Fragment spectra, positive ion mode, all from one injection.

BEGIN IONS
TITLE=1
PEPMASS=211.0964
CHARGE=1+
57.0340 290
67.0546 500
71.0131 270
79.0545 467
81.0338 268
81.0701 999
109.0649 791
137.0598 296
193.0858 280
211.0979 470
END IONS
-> Composition C11H15O4+; not identified further. RT = 99 s.
Peak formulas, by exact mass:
  57.0340: C3H5O+
  67.0546: C5H7+
  71.0131: C3H3O2+
  79.0545: C6H7+
  81.0338: C5H5O+
  81.0701: C6H9+
  109.0649: C7H9O+
  137.0598: C8H9O2+
  193.0858: C11H13O3+
  211.0979: precursor

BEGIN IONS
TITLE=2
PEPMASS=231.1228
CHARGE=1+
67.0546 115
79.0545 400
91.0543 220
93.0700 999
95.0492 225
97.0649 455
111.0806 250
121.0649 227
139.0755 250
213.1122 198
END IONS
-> C11H19O5+; most likely C11H18O5 as [M+H]+. No structure assigned. RT = 102 s.
Peak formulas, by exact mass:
  67.0546: C5H7+
  79.0545: C6H7+
  91.0543: C7H7+
  93.0700: C7H9+
  95.0492: C6H7O+
  97.0649: C6H9O+
  111.0806: C7H11O+
  121.0649: C8H9O+
  139.0755: C8H11O2+
  213.1122: C11H17O4+

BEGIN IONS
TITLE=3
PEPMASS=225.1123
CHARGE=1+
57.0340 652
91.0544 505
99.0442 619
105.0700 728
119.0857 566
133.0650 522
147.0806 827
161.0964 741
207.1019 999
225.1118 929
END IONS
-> C12H17O4+; most likely C12H16O4 as [M+H]+. No structure assigned. RT = 106 s.
Peak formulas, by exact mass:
  57.0340: C3H5O+
  91.0544: C7H7+
  99.0442: C5H7O2+
  105.0700: C8H9+
  119.0857: C9H11+
  133.0650: C9H9O+
  147.0806: C10H11O+
  161.0964: C11H13O+
  207.1019: C12H15O3+
  225.1118: precursor

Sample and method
Source given for the study: environmental samples
Acquired on: Q Exactive
Study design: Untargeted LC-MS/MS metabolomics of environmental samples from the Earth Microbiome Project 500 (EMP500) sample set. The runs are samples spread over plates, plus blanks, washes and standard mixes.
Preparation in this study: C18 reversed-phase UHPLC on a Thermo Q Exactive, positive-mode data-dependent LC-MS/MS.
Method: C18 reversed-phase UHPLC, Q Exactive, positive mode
Data set: EMP 500 Metabolomics
Keywords: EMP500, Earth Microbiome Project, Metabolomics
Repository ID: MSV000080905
